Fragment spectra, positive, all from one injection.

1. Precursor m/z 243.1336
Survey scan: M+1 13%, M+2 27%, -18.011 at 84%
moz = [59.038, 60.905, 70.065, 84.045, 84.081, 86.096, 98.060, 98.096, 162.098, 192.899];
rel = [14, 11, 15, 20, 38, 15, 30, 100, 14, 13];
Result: Composition C11H19N2O4+; not identified further. (p = 0.99). RT 18.4 min. CE 50.

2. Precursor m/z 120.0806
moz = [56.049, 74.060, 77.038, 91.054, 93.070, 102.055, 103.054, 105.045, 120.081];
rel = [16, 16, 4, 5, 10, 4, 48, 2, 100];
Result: Composition C8H10N+; not identified further. May be an in-source fragment. (p = 1.00). RT 18.4 min. CE 50.

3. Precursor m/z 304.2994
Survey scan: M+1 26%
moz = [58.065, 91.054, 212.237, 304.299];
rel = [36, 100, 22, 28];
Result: [M]+ of C21H38N: Benzododecinium, CCCCCCCCCCCC[N+](C)(C)Cc1ccccc1, or an isomer much like it. (p = 0.97). RT 18.3 min. CE 50.
Structure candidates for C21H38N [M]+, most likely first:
  Benzododecinium, CCCCCCCCCCCC[N+](C)(C)Cc1ccccc1: 0.97
  not listed: 0.03

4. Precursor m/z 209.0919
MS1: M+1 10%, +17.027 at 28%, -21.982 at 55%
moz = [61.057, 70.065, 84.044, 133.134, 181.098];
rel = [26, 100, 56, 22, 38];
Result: Composition C10H13N2O3+; not identified further. (p = 0.99). RT 18.4 min. CE 50.
Structure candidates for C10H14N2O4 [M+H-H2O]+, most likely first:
  PyroGlu-Pro, O=C1CCC(C(=O)N2CCCC2C(=O)O)N1: 0.15
  not listed: 0.85

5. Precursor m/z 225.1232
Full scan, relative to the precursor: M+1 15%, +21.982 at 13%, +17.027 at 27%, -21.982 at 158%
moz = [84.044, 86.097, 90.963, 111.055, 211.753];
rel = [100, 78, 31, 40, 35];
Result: Composition C11H17N2O3+; not identified further. (p = 0.92). RT 18.4 min. CE 50.
Structure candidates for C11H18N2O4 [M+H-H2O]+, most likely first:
  Pyroglutamylleucine, CC(C)CC(NC(=O)C1CCC(=O)N1)C(=O)O: 0.15
  not listed: 0.85

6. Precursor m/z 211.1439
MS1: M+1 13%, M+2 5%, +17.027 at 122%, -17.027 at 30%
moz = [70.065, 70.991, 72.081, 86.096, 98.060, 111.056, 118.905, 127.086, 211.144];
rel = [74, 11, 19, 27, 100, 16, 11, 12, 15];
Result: Composition C11H19N2O2+; not identified further. Likely class: Carboxylic acids and derivatives. (p = 1.00). RT 18.4 min. CE 50.

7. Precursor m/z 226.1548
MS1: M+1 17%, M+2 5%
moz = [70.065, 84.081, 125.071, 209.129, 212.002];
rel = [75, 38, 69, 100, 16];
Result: C11H20N3O2+; most likely C11H19N3O2 as [M+H]+. No structure assigned. Likely class: Carboxylic acids and derivatives. (p = 0.81). RT 18.3 min. CE 50.
Structure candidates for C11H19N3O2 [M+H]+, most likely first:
  NCCCCC1NC(=O)C2CCCN2C1=O: 0.30
  not listed: 0.70

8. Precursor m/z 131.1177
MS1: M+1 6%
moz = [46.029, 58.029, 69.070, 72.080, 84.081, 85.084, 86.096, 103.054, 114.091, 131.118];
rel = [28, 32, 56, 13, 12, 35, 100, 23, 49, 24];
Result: Level 3: related to the [M+H]+ ion of C3 1 N-Acyl Cadaverine, C=CC(=O)NCCCCCN, with -C2H2 (-26.0157 Da). Likely C6H14N2O, observed as [M+H]+. The formula is firmer than the structure. RT 18.4 min. CE 50.

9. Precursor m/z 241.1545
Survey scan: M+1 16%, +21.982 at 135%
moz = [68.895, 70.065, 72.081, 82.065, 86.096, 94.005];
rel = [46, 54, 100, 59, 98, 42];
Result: Composition C12H21N2O3+; not identified further. (p = 1.00). RT 18.4 min. CE 50.

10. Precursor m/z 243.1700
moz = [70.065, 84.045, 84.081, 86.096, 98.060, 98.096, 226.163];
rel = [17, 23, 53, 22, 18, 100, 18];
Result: Composition C12H23N2O3+; not identified further. (p = 0.96). RT 18.4 min. CE 50.

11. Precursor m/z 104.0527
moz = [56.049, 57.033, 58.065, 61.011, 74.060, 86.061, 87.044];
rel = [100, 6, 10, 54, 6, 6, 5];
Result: Composition C4H10NS+; not identified further. May be an in-source fragment. (p = 1.00). RT 18.4 min. CE 50.

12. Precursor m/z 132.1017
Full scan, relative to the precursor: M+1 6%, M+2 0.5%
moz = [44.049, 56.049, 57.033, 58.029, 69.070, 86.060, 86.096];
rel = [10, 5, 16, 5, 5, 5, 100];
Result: [M+H]+ of C6H13NO2. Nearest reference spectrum Leucine, CC(C)CC(N)C(=O)O; the fit is partial, so an isomer is as likely. Could also be Norleucine (CCCCC(N)C(=O)O). (Organic acids and derivatives > Carboxylic acids and derivatives). RT 18.4 min. CE 50.

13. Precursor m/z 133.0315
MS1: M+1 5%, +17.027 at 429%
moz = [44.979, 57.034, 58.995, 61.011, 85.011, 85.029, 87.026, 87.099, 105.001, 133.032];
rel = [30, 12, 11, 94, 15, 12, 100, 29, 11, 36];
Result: Composition C5H9O2S+; not identified further. (p = 1.00). RT 18.4 min. CE 50.

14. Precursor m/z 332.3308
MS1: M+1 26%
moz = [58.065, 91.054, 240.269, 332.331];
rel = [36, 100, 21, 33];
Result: [M]+ of C23H42N: Benzyl-dimethyl-tetradecylammonium, CCCCCCCCCCCCCC[N+](C)(C)Cc1ccccc1, or an isomer much like it. Likely class: Benzene and substituted derivatives. (p = 0.96). RT 18.4 min. CE 50.
Structure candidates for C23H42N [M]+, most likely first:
  Benzyl-dimethyl-tetradecylammonium, CCCCCCCCCCCCCC[N+](C)(C)Cc1ccccc1: 0.96
  not listed: 0.04

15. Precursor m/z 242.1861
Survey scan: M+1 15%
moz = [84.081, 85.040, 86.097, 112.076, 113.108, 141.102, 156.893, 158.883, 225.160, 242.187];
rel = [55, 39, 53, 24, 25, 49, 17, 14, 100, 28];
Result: C12H24N3O2+; most likely C12H23N3O2 as [M+H]+. No structure assigned. (p = 0.73). RT 18.4 min. CE 50.
Structure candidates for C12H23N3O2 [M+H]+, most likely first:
  3-(4-aminobutyl)-6-(2-methylpropyl)piperazine-2,5-dione, CC(C)CC1NC(=O)C(CCCCN)NC1=O: 0.34
  3-(4-aminobutyl)-6-[(2S)-butan-2-yl]piperazine-2,5-dione, CCC(C)C1NC(=O)C(CCCCN)NC1=O (in silico): 0.12
  not listed: 0.54

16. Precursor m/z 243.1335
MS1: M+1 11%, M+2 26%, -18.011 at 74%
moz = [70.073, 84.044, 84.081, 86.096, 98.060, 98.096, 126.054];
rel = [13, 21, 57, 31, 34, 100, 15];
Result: Composition C11H19N2O4+; not identified further. (p = 0.99). RT 18.5 min. CE 50.

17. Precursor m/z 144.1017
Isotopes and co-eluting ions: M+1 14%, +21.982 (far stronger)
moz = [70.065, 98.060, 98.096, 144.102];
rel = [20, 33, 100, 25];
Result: Composition C7H14NO2+; not identified further. (p = 1.00). RT 18.4 min. CE 50.

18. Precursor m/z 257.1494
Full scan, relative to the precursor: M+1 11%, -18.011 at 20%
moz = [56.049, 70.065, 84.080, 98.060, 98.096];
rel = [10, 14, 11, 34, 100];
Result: C12H21N2O4+; most likely C12H20N2O4 as [M+H]+. No structure assigned. Likely class: Carboxylic acids and derivatives. (p = 0.75). RT 18.4 min. CE 50.
Structure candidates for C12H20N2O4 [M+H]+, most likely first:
  CCC(C)C(NC(=O)CN1CCCC1=O)C(=O)O: 0.10
  CC(C)CC(NC(=O)C1CCCN1C=O)C(=O)O (in silico): 0.06
  CCC(C)C(NC(=O)C1CCCN1C=O)C(=O)O (in silico): 0.05
  CC(C)CC(NC(=O)CN1CCCC1=O)C(=O)O: 0.03
  not listed: 0.76

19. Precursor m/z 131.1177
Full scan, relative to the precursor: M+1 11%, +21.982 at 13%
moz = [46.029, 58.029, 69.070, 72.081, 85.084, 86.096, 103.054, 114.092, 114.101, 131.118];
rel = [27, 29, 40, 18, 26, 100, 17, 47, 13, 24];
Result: C6H15N2O+; most likely C6H14N2O as [M+H]+. No structure assigned. Likely class: Carboxylic acids and derivatives. (p = 0.97). RT 18.5 min. CE 50.
Structure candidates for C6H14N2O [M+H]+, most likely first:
  N-(5-aminopentyl)formamide, NCCCCCNC=O: 0.45
  not listed: 0.55

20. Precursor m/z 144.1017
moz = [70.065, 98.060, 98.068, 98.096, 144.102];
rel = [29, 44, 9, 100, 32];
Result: Composition C7H14NO2+; not identified further. Likely class: Carboxylic acids and derivatives. (p = 1.00). RT 18.3 min. CE 50.

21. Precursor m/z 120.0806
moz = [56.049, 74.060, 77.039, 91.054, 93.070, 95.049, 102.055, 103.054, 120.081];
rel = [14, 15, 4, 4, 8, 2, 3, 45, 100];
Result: Composition C8H10N+; not identified further. May be an in-source fragment. (p = 1.00). RT 18.5 min. CE 50.

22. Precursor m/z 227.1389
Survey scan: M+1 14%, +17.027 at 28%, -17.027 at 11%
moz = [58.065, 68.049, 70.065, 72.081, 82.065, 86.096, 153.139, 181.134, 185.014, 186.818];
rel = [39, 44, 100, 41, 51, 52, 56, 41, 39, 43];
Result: C11H19N2O3+; most likely C11H18N2O3 as [M+H]+. No structure assigned. Likely class: Carboxylic acids and derivatives. (p = 0.97). RT 18.5 min. CE 50.
Structure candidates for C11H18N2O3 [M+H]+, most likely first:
  cyclo(L-Leu-L-4-Hyp), CC(C)CC1NC(=O)C2CC(O)CN2C1=O: 0.12
  CC(C)CC1NC(=O)C2C(O)CCN2C1=O: 0.10
  CCC(C)C1NC(=O)C2C(O)CCN2C1=O: 0.07
  CCC(C)C1NC(=O)C2CCC(O)N2C1=O: 0.04
  Staphyloamide A, CCC(C)C1NC(=O)C2(O)CCCN2C1=O: 0.04
  not listed: 0.63

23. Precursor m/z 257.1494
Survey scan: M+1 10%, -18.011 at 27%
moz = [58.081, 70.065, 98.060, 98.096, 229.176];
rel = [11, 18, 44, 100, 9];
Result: Composition C12H21N2O4+; not identified further. (p = 0.90). RT 18.4 min. CE 50.

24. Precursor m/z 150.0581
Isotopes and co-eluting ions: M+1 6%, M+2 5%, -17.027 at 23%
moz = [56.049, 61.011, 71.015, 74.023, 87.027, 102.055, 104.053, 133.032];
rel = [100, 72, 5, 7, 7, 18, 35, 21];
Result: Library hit: Methionine; C5H11NO2S; [M+H]+; S(C)CCC(N)C(=O)O. Compound class: Organic acids and derivatives / Carboxylic acids and derivatives. RT 18.4 min. CE 50.

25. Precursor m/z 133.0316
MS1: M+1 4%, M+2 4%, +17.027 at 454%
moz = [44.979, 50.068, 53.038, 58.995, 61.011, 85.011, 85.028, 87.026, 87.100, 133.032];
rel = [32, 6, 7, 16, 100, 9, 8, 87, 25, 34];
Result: Composition C5H9O2S+; not identified further. (p = 1.00). RT 18.4 min. CE 50.

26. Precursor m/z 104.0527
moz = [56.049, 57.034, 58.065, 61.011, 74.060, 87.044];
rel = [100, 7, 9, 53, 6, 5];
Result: Composition C4H10NS+; not identified further. May be an in-source fragment. (p = 1.00). RT 18.5 min. CE 50.

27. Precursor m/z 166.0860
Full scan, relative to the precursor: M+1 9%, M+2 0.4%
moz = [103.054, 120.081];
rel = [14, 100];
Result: Putatively Phenylalanine (C9H11NO2, [M+H]+): NC(Cc1ccccc1)C(=O)O. RT 18.4 min. CE 50.

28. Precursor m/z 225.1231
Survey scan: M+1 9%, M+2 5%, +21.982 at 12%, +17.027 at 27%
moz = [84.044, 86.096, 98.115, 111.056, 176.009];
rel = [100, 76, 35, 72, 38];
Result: Composition C11H17N2O3+; not identified further. (p = 0.93). RT 18.5 min. CE 50.
Structure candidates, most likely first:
  Pyroglutamylleucine, CC(C)CC(NC(=O)C1CCC(=O)N1)C(=O)O as [M+H-H2O]+: 0.15
  Cc1cc(OC2CC(O)C(CO)C2)ncn1 as [M+H]+: 0.03
  not listed: 0.82

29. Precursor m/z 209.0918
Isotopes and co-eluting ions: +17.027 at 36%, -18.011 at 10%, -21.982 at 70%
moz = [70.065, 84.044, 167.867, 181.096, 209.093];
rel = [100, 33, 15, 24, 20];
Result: Composition C10H13N2O3+; not identified further. Likely class: Carboxylic acids and derivatives. (p = 1.00). RT 18.4 min. CE 50.
Structure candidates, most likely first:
  1,7-diazatricyclo[7.3.0.03,7]dodecane-2,6,8-trione, O=C1C2CCC(=O)N2C(=O)C2CCCN12 as [M+H]+: 0.21
  Cyclo(Pro-Glu), O=C(O)CCC1NC(=O)C2CCCN2C1=O as [M+H-H2O]+: 0.10
  PyroGlu-Pro, O=C1CCC(C(=O)N2CCCC2C(=O)O)N1 as [M+H-H2O]+: 0.06
  not listed: 0.63

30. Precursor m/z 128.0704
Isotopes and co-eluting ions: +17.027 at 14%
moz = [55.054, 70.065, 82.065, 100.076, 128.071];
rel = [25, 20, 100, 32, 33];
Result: Composition C6H10NO2+; not identified further. (p = 1.00). RT 18.5 min. CE 50.
Structure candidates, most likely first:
  O=C(O)C1=NCCCC1 as [M+H]+: 0.31
  Isoguvacine, O=C(O)C1=CCNCC1 as [M+H]+: 0.07
  O=C(O)C1CCC(O)CN1 as [M+H-H2O]+: 0.04
  4-Methylene-proline, C=C1CNC(C(=O)O)C1 as [M+H]+: 0.04
  not listed: 0.54

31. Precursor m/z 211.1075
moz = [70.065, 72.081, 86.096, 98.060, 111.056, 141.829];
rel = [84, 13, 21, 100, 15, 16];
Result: Composition C10H15N2O3+; not identified further. (p = 0.99). RT 18.4 min. CE 50.
Structure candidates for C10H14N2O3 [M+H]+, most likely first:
  Cyclic-Pro-hyp, O=C1C2CC(O)CN2C(=O)C2CCCN12: 0.11
  not listed: 0.89

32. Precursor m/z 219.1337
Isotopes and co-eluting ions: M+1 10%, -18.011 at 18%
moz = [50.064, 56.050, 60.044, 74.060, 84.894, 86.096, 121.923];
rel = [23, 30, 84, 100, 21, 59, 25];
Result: C9H19N2O4+; most likely C9H18N2O4 as [M+H]+. No structure assigned. Likely class: Carboxylic acids and derivatives. (p = 0.97). RT 18.3 min. CE 50.

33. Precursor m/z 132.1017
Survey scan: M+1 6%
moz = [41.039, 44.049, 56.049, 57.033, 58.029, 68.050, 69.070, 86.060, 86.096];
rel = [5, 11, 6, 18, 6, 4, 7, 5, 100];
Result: C6H13NO2, [M+H]+: Leucine or an isomer (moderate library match). CC(C)CC(N)C(=O)O The isomer Norleucine (CCCCC(N)C(=O)O) fits about as well. Class: Carboxylic acids and derivatives. RT 18.5 min. CE 50.

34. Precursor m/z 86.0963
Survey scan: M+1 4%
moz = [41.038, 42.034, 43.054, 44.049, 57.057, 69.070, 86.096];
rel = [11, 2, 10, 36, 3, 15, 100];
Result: Composition C5H12N+; not identified further. May be an in-source fragment. (p = 1.00). RT 18.4 min. CE 50.

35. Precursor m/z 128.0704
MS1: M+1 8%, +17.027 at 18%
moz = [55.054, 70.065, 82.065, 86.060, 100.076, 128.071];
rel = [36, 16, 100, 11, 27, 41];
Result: Composition C6H10NO2+; not identified further. (p = 1.00). RT 18.4 min. CE 50.

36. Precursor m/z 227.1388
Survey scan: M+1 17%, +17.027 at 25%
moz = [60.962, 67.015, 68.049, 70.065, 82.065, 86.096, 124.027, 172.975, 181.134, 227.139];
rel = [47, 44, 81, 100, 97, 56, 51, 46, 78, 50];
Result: C11H19N2O3+; most likely C11H18N2O3 as [M+H]+. No structure assigned. (p = 0.89). RT 18.4 min. CE 50.

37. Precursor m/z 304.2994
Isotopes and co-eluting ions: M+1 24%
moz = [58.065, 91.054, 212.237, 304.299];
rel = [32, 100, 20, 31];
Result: Composition C21H38N+; not identified further. Likely class: Benzene and substituted derivatives. (p = 1.00). RT 18.4 min. CE 50.

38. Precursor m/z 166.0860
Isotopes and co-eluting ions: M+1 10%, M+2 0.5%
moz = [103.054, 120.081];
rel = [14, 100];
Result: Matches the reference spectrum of Phenylalanine. Formula C9H11NO2, ion [M+H]+, structure NC(Cc1ccccc1)C(=O)O. RT 18.5 min. CE 50.

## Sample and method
Sample origin: Escherichia coli
Instrument: Thermo Orbitrap Exploris 240
Material: culture supernatant
Strain: clinical isolate
Dose: 4x MIC
Time: 2 h
Study: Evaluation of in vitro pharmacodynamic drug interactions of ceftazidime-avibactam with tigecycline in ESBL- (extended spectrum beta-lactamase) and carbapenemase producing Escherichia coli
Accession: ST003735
